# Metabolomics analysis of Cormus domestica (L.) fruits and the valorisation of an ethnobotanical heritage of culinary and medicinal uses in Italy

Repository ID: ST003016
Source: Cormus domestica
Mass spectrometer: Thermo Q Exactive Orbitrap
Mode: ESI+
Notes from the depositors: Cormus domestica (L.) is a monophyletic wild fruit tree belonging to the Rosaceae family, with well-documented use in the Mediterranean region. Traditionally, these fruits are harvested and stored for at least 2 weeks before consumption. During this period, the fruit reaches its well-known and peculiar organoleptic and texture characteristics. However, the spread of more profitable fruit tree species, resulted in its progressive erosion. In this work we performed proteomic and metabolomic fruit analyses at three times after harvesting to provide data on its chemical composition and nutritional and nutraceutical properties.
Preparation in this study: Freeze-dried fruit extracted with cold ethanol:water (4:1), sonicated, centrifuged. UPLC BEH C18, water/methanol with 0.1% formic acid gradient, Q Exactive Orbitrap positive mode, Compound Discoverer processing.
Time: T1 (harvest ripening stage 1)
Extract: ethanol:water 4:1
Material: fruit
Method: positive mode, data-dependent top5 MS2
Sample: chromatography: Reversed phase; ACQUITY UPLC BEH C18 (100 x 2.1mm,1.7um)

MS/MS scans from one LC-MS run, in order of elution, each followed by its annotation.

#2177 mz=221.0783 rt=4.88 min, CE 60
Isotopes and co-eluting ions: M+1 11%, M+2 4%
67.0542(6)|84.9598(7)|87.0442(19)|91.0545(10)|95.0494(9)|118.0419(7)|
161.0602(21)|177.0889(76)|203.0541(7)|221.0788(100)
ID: Likely formula C10H14O4 ([M+Na]+, ion C10H14NaO4+).
Annotated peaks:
- 67.0542 C5H7+
- 87.0442 C4H7O2+
- 91.0545 C7H7+
- 95.0494 C6H7O+
- 161.0602 C10H9O2+ (H5NaO2 lost)
- 177.0889 C9H14NaO2+ (CO2 lost)
- 221.0788 C10H14NaO4+ (precursor)

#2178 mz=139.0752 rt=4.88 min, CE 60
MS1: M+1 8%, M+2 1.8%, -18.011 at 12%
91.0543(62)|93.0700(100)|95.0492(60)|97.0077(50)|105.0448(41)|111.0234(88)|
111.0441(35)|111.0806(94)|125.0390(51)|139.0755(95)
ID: The ion is C8H11O2+.
Annotated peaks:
- 91.0543 C7H7+ (CH4O2 lost)
- 93.0700 C7H9+ (CH2O2 lost)
- 95.0492 C6H7O+ (C2H4O lost)
- 111.0441 C6H7O2+ (C2H4 lost)
- 111.0806 C7H11O+ (CO lost)
- 139.0755 C8H11O2+ (precursor)

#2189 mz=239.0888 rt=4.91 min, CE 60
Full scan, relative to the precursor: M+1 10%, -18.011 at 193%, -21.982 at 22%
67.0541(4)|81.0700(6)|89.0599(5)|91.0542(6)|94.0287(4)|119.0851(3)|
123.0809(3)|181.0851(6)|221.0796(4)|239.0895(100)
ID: The ion is C10H16NaO5+. This ion alone may not settle the call.
Annotated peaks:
- 67.0541 C5H7+
- 81.0700 C6H9+
- 89.0599 C4H9O2+
- 91.0542 C7H7+
- 119.0851 C9H11+
- 123.0809 C8H11O+
- 181.0851 C10H13O3+ (H3NaO2 lost)
- 239.0895 C10H16NaO5+ (precursor)

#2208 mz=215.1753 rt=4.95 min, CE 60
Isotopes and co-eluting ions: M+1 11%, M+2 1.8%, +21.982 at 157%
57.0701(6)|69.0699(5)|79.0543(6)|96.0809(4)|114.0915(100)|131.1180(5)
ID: Likely formula C11H22N2O2 ([M+H]+, ion C11H23N2O2+).
Annotated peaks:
- 57.0701 C4H9+
- 69.0699 C5H9+
- 79.0543 C6H7+
- 114.0915 C6H12NO+
- 131.1180 C6H15N2O+ (C5H8O lost)
Possible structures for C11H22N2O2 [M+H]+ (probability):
- 0.43 6-(pentanoylamino)hexanamide, CCCCC(=O)NCCCCCC(N)=O
- 0.57 none of these

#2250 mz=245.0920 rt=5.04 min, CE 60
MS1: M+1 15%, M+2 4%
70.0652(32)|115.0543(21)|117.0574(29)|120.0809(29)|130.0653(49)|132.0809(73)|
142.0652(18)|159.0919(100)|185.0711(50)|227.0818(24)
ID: The ion is C13H13N2O3+.
Annotated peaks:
- 70.0652 C4H8N+
- 115.0543 C9H7+
- 117.0574 C8H7N+•
- 120.0809 C8H10N+
- 130.0653 C9H8N+
- 132.0809 C9H10N+
- 142.0652 C10H8N+
- 159.0919 C10H11N2+ (C3H2O3 lost)
- 185.0711 C11H9N2O+ (C2H4O2 lost)
- 227.0818 C13H11N2O2+ (H2O lost)

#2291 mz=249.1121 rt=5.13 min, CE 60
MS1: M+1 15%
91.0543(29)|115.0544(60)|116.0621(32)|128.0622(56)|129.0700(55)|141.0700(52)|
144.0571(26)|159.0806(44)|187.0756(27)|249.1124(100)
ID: The ion is C14H17O4+.
Annotated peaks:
- 91.0543 C7H7+
- 115.0544 C9H7+
- 116.0621 C9H8+•
- 128.0622 C10H8+•
- 129.0700 C10H9+
- 141.0700 C11H9+
- 144.0571 C10H8O+•
- 159.0806 C11H11O+ (C3H6O3 lost)
- 187.0756 C12H11O2+ (C2H6O2 lost)
- 249.1124 C14H17O4+ (precursor)

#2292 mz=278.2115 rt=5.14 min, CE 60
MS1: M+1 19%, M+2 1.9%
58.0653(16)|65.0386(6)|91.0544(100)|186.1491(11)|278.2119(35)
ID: Likely formula C17H28NO2 ([M]+, ion C17H28NO2+).
Annotated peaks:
- 58.0653 C3H8N+
- 65.0386 C5H5+
- 91.0544 C7H7+
- 186.1491 C10H20NO2+ (C7H8 lost)
- 278.2119 C17H28NO2+ (precursor)
Possible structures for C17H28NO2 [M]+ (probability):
- 0.24 C[N+](C)(CCCCCCCC(=O)O)Cc1ccccc1 (in silico)
- 0.76 none of these

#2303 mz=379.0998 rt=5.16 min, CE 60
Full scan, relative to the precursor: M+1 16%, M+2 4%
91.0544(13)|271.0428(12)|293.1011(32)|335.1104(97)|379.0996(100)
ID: The ion is C16H20NaO9+.
Annotated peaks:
- 91.0544 C7H7+
- 271.0428 C9H12NaO8+
- 335.1104 C15H20NaO7+ (CO2 lost)
- 379.0996 C16H20NaO9+ (precursor)
Possible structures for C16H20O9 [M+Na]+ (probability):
- 0.05 Cc1ccc(OC2OC(COC(=O)CC(=O)O)C(O)C(O)C2O)cc1 (in silico)
- 0.05 O=C(O)CC(=O)OCC1OC(OCc2ccccc2)C(O)C(O)C1O
- 0.90 none of these

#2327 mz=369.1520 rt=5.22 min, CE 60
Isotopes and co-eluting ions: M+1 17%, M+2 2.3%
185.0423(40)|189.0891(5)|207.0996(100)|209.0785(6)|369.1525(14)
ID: Likely formula C16H26O8 ([M+Na]+, ion C16H26NaO8+).
Annotated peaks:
- 185.0423 C6H10NaO5+
- 189.0891 C10H14NaO2+
- 207.0996 C10H16NaO3+
- 209.0785 C9H14NaO4+
- 369.1525 C16H26NaO8+ (precursor)

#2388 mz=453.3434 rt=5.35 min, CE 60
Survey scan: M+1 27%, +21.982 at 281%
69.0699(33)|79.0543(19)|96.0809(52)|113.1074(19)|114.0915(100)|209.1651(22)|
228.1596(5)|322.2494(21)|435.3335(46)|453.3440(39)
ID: Likely formula C24H44N4O4 ([M+H]+, ion C24H45N4O4+).
Annotated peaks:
- 69.0699 C5H9+
- 79.0543 C6H7+
- 96.0809 C6H10N+
- 113.1074 C6H13N2+
- 114.0915 C6H12NO+
- 209.1651 C12H21N2O+
- 228.1596 C12H22NO3+
- 322.2494 C18H32N3O2+
- 435.3335 C24H43N4O3+ (H2O lost)
- 453.3440 C24H45N4O4+ (precursor)
Possible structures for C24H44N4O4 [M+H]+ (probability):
- 0.62 O=C1CCCCCNC(=O)CCCCCNC(=O)CCCCCNC(=O)CCCCCN1
- 0.38 none of these

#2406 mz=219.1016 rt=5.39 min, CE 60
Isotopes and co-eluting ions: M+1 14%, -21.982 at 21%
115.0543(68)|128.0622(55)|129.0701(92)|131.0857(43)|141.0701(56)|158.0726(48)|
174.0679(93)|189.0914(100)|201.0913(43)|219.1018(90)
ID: The ion is C13H15O3+.
Annotated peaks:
- 115.0543 C9H7+
- 128.0622 C10H8+•
- 129.0701 C10H9+ (C3H6O3 lost)
- 131.0857 C10H11+ (C3H4O3 lost)
- 141.0701 C11H9+ (C2H6O3 lost)
- 158.0726 C11H10O+•
- 174.0679 C11H10O2+•
- 189.0914 C12H13O2+ (CH2O lost)
- 201.0913 C13H13O2+ (H2O lost)
- 219.1018 C13H15O3+ (precursor)

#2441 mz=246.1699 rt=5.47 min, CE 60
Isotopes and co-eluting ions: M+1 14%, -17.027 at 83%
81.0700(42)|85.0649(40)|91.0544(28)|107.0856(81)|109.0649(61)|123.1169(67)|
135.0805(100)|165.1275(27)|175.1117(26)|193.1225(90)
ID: The ion is C12H24NO4+.
Annotated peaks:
- 81.0700 C6H9+
- 85.0649 C5H9O+
- 91.0544 C7H7+
- 107.0856 C8H11+
- 109.0649 C7H9O+
- 123.1169 C9H15+
- 135.0805 C9H11O+
- 165.1275 C11H17O+ (CH7NO3 lost)
- 175.1117 C12H15O+ (H9NO3 lost)
- 193.1225 C12H17O2+ (2 H2O + NH3 lost)

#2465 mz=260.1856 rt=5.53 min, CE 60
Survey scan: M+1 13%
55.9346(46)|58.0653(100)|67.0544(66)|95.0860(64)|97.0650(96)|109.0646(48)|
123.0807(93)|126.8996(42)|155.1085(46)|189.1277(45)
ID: Ion formula probably C13H26NO4+.
Annotated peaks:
- 58.0653 C3H8N+
- 67.0544 C5H7+
- 95.0860 C7H11+
- 97.0650 C6H9O+
- 109.0646 C7H9O+
- 123.0807 C8H11O+
- 189.1277 C13H17O+ (H9NO3 lost)

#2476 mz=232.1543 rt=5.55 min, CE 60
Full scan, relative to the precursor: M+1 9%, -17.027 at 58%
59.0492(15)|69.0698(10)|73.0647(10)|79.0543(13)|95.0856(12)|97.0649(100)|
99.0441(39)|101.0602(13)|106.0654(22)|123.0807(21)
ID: The ion is C11H22NO4+.
Annotated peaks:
- 59.0492 C3H7O+
- 69.0698 C5H9+
- 73.0647 C4H9O+
- 79.0543 C6H7+
- 95.0856 C7H11+
- 97.0649 C6H9O+
- 99.0441 C5H7O2+
- 101.0602 C5H9O2+
- 123.0807 C8H11O+

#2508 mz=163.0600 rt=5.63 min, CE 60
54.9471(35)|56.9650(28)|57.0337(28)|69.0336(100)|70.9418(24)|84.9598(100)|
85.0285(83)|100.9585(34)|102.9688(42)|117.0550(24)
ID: The ion is C6H11O5+.
Annotated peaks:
- 57.0337 C3H5O+
- 69.0336 C4H5O+ (C2H6O4 lost)
- 85.0285 C4H5O2+ (C2H6O3 lost)
- 117.0550 C5H9O3+ (CH2O2 lost)

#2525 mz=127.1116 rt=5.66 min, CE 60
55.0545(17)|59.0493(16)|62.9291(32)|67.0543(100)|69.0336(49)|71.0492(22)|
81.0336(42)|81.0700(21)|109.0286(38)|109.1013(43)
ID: The ion is C8H15O+.
Annotated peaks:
- 55.0545 C4H7+ (C4H8O lost)
- 59.0493 C3H7O+ (C5H8 lost)
- 67.0543 C5H7+ (C3H8O lost)
- 69.0336 C4H5O+ (C4H10 lost)
- 71.0492 C4H7O+ (C4H8 lost)
- 81.0700 C6H9+ (C2H6O lost)
- 109.1013 C8H13+ (H2O lost)

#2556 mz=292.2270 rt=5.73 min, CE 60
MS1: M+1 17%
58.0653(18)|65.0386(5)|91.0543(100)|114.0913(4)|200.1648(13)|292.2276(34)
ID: Likely formula C18H30NO2 ([M]+, ion C18H30NO2+).
Annotated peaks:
- 58.0653 C3H8N+
- 65.0386 C5H5+
- 91.0543 C7H7+
- 200.1648 C11H22NO2+ (C7H8 lost)
- 292.2276 C18H30NO2+ (precursor)
Possible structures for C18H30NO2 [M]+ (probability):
- 0.13 C[N+](C)(CCCCCCCCC(=O)O)Cc1ccccc1 (in silico)
- 0.87 none of these

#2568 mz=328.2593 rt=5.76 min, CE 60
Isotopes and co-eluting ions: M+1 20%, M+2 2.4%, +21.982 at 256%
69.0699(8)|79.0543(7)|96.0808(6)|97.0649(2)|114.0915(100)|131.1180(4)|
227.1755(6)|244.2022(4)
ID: Likely formula C17H33N3O3 ([M+H]+, ion C17H34N3O3+).
Annotated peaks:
- 69.0699 C5H9+
- 79.0543 C6H7+
- 96.0808 C6H10N+
- 114.0915 C6H12NO+
- 131.1180 C6H15N2O+
- 227.1755 C12H23N2O2+
- 244.2022 C12H26N3O2+ (C5H8O lost)
Possible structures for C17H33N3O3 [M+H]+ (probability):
- 0.15 CCCCC(=O)NCCCCCC(=O)NCCCCCC(N)=O (in silico)
- 0.85 none of these

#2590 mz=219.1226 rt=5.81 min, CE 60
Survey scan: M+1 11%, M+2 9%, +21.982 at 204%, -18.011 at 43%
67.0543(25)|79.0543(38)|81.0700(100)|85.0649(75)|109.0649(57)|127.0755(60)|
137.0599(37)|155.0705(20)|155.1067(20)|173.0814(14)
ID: Likely formula C10H18O5 ([M+H]+, ion C10H19O5+).
Annotated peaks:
- 67.0543 C5H7+
- 79.0543 C6H7+
- 81.0700 C6H9+
- 85.0649 C5H9O+
- 109.0649 C7H9O+
- 127.0755 C7H11O2+ (C3H8O3 lost)
- 137.0599 C8H9O2+ (C2H10O3 lost)
- 155.0705 C8H11O3+ (C2H8O2 lost)
- 155.1067 C9H15O2+ (CH2O2 + H2O lost)
- 173.0814 C8H13O4+ (C2H6O lost)

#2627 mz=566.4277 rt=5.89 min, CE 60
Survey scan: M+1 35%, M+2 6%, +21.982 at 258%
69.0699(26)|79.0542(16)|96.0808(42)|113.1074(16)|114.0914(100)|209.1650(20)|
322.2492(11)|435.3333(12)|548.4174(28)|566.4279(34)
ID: Ion formula probably C30H56N5O5+.
Annotated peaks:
- 69.0699 C5H9+
- 79.0542 C6H7+
- 96.0808 C6H10N+
- 113.1074 C6H13N2+
- 114.0914 C6H12NO+
- 209.1650 C12H21N2O+
- 322.2492 C18H32N3O2+
- 435.3333 C24H43N4O3+
- 548.4174 C30H54N5O4+ (H2O lost)
- 566.4279 C30H56N5O5+ (precursor)

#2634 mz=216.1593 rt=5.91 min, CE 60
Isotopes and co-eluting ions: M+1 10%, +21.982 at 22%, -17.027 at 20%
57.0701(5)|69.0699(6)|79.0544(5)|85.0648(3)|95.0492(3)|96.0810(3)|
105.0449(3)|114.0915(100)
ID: C11H21NO3, [M+H]+, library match (level 2). SMILES CCCCC(=O)NCCCCCC(=O)O.
Annotated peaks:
- 57.0701 C4H9+ from *CCCC
- 69.0699 C5H9+
- 79.0544 C6H7+
- 85.0648 C5H9O+ from *C(=O)CCCC
- 96.0810 C6H10N+
- 114.0915 C6H12NO+ from *CNC(=O)CCCC

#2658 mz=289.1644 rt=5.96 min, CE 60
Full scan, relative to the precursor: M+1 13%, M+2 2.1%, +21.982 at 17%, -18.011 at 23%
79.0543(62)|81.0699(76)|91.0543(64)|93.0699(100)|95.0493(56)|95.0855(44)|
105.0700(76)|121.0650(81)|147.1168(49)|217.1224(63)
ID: Likely formula C14H24O6 ([M+H]+, ion C14H25O6+).
Annotated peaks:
- 79.0543 C6H7+
- 81.0699 C6H9+
- 91.0543 C7H7+
- 93.0699 C7H9+
- 95.0493 C6H7O+
- 95.0855 C7H11+
- 105.0700 C8H9+
- 121.0650 C8H9O+
- 147.1168 C11H15+
- 217.1224 C14H17O2+ (H8O4 lost)
Possible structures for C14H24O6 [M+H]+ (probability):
- 0.28 3,10-dihydroxy-4,9-dimethyldodec-6-enedioic acid, CC(CC=CCC(C)C(O)CC(=O)O)C(O)CC(=O)O
- 0.72 none of these

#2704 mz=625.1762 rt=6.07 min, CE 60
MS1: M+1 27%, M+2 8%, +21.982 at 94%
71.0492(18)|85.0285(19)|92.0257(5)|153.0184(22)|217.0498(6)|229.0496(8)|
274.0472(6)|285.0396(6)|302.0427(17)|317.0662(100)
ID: The ion is C28H33O16+.
Annotated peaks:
- 71.0492 C4H7O+
- 85.0285 C4H5O2+
- 153.0184 C7H5O4+
- 217.0498 C12H9O4+
- 229.0496 C13H9O4+
- 285.0396 C15H9O6+
- 302.0427 C15H10O7+•
- 317.0662 C16H13O7+

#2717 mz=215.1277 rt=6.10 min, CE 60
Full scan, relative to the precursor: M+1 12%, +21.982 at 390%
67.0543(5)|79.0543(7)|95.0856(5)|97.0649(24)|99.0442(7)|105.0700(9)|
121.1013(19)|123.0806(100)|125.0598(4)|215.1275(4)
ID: Likely formula C11H18O4 ([M+H]+, ion C11H19O4+).
Annotated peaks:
- 67.0543 C5H7+
- 79.0543 C6H7+
- 95.0856 C7H11+
- 97.0649 C6H9O+
- 99.0442 C5H7O2+
- 105.0700 C8H9+
- 121.1013 C9H13+ (C2H6O4 lost)
- 123.0806 C8H11O+ (C3H8O3 lost)
- 125.0598 C7H9O2+ (C4H10O2 lost)
- 215.1275 C11H19O4+ (precursor)

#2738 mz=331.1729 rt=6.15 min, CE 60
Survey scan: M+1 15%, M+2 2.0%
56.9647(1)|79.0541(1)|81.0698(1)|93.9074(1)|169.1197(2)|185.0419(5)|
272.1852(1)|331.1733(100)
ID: Likely formula C14H28O7 ([M+Na]+, ion C14H28NaO7+).
Annotated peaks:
- 79.0541 C6H7+
- 81.0698 C6H9+
- 169.1197 C8H18NaO2+
- 185.0419 C6H10NaO5+
- 331.1733 C14H28NaO7+ (precursor)

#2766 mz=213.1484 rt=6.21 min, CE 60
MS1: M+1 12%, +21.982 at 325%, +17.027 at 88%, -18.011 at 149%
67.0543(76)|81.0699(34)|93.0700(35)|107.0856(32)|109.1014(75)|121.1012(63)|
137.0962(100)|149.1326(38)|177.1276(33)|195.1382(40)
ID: The ion is C12H21O3+.
Annotated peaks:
- 67.0543 C5H7+
- 81.0699 C6H9+
- 93.0700 C7H9+
- 107.0856 C8H11+
- 109.1014 C8H13+
- 121.1012 C9H13+ (C3H8O3 lost)
- 137.0962 C9H13O+ (C3H8O2 lost)
- 149.1326 C11H17+ (CH2O2 + H2O lost)
- 177.1276 C12H17O+ (2 H2O lost)
- 195.1382 C12H19O2+ (H2O lost)

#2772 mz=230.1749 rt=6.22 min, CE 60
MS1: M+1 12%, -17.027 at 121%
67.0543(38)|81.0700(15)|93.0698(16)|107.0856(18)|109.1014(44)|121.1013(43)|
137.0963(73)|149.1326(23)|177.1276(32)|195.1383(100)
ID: The ion is C12H24NO3+.
Annotated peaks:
- 67.0543 C5H7+
- 81.0700 C6H9+
- 93.0698 C7H9+
- 107.0856 C8H11+
- 109.1014 C8H13+
- 121.1013 C9H13+
- 137.0963 C9H13O+ (C3H11NO2 lost)
- 149.1326 C11H17+ (CH7NO3 lost)
- 177.1276 C12H17O+ (2 H2O + NH3 lost)
- 195.1383 C12H19O2+ (H2O + NH3 lost)

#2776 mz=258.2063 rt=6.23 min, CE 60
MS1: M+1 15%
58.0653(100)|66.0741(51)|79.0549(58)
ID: The ion is C14H28NO3+.
Annotated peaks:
- 58.0653 C3H8N+
- 79.0549 C6H7+

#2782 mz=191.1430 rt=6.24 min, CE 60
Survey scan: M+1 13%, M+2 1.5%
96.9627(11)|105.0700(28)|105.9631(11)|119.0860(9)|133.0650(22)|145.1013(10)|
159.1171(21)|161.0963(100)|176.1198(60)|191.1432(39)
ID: Ion formula probably C13H19O+.
Annotated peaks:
- 105.0700 C8H9+ (C5H10O lost)
- 119.0860 C9H11+ (C4H8O lost)
- 133.0650 C9H9O+ (C4H10 lost)
- 145.1013 C11H13+ (C2H6O lost)
- 159.1171 C12H15+ (CH4O lost)
- 161.0963 C11H13O+ (C2H6 lost)
- 176.1198 C12H16O+•
- 191.1432 C13H19O+ (precursor)

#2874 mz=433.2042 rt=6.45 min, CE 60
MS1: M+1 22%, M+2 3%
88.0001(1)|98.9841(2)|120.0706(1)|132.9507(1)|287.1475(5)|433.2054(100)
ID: Unknown.

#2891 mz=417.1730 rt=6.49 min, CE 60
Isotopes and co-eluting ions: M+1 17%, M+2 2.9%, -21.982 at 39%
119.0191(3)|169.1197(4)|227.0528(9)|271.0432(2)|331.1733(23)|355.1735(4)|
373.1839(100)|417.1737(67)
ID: Likely formula C17H30O10 ([M+Na]+, ion C17H30NaO10+).
Annotated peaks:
- 169.1197 C8H18NaO2+
- 227.0528 C8H12NaO6+
- 331.1733 C14H28NaO7+ (C3H2O3 lost)
- 373.1839 C16H30NaO8+ (CO2 lost)
- 417.1737 C17H30NaO10+ (precursor)

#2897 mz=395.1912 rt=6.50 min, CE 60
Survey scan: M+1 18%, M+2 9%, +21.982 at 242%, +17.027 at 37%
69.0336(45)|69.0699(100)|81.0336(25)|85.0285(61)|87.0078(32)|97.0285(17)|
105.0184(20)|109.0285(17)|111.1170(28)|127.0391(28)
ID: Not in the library, but it fragments like 1-Octen-3-yl primeveroside (C=CC(CCCCC)OC1OC(COC2OCC(O)C(O)C2O)C(O)C(O)C1O) offset by -28.0313 = -C2H4. 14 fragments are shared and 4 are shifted. Likely C17H30O10, observed as [M+H]+. The scaffold is a hypothesis.
Annotated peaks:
- 69.0336 C4H5O+
- 69.0699 C5H9+
- 81.0336 C5H5O+
- 85.0285 C4H5O2+
- 87.0078 C3H3O3+
- 97.0285 C5H5O2+
- 105.0184 C3H5O4+
- 109.0285 C6H5O2+
- 111.1170 C8H15+
- 127.0391 C6H7O3+

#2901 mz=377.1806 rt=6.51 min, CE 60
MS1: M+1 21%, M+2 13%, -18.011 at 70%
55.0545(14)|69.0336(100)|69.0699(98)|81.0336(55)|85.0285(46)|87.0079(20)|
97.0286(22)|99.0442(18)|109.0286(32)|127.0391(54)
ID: The ion is C17H29O9+.
Annotated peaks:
- 55.0545 C4H7+
- 69.0336 C4H5O+
- 69.0699 C5H9+
- 81.0336 C5H5O+
- 85.0285 C4H5O2+
- 87.0079 C3H3O3+
- 97.0286 C5H5O2+
- 99.0442 C5H7O2+
- 109.0286 C6H5O2+
- 127.0391 C6H7O3+

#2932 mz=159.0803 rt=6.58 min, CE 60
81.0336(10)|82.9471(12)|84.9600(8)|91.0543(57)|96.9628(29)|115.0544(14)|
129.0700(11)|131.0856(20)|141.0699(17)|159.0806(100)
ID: The ion is C11H11O+.
Annotated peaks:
- 81.0336 C5H5O+ (C6H6 lost)
- 91.0543 C7H7+ (C4H4O lost)
- 115.0544 C9H7+ (C2H4O lost)
- 129.0700 C10H9+ (CH2O lost)
- 131.0856 C10H11+ (CO lost)
- 141.0699 C11H9+ (H2O lost)
- 159.0806 C11H11O+ (precursor)

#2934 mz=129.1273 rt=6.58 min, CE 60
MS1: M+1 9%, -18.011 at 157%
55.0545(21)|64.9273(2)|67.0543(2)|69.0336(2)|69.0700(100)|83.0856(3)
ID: Likely formula C8H16O ([M+H]+, ion C8H17O+).
Annotated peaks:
- 55.0545 C4H7+ (C4H10O lost)
- 69.0700 C5H9+ (C3H8O lost)

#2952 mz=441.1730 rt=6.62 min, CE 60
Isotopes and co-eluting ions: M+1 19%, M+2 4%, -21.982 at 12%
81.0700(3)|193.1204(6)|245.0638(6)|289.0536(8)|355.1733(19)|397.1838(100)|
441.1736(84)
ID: Likely formula C19H30O10 ([M+Na]+, ion C19H30NaO10+).
Annotated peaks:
- 193.1204 C10H18NaO2+
- 245.0638 C8H14NaO7+
- 289.0536 C9H14NaO9+
- 355.1733 C16H28NaO7+ (C3H2O3 lost)
- 397.1838 C18H30NaO8+ (CO2 lost)
- 441.1736 C19H30NaO10+ (precursor)

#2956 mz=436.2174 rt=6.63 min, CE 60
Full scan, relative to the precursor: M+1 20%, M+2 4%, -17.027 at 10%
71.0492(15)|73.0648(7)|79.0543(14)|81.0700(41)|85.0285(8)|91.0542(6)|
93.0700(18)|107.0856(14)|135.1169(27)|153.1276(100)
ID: Likely formula C19H30O10 ([M+NH4]+, ion C19H34NO10+).
Annotated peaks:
- 71.0492 C4H7O+
- 73.0648 C4H9O+
- 79.0543 C6H7+
- 81.0700 C6H9+
- 85.0285 C4H5O2+
- 91.0542 C7H7+
- 93.0700 C7H9+
- 107.0856 C8H11+
- 135.1169 C10H15+
- 153.1276 C10H17O+

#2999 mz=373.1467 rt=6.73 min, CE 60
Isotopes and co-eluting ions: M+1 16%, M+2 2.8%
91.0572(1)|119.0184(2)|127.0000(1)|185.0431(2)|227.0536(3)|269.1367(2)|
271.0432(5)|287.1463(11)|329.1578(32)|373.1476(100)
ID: Likely formula C15H26O9 ([M+Na]+, ion C15H26NaO9+).
Annotated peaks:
- 127.0000 C3H4NaO4+
- 185.0431 C6H10NaO5+
- 227.0536 C8H12NaO6+
- 269.1367 C12H22NaO5+
- 271.0432 C9H12NaO8+
- 287.1463 C12H24NaO6+ (C3H2O3 lost)
- 329.1578 C14H26NaO7+ (CO2 lost)
- 373.1476 C15H26NaO9+ (precursor)
Possible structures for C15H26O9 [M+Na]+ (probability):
- 0.20 CCCCCCOC1OC(COC(=O)CC(=O)O)C(O)C(O)C1O (in silico)
- 0.80 none of these
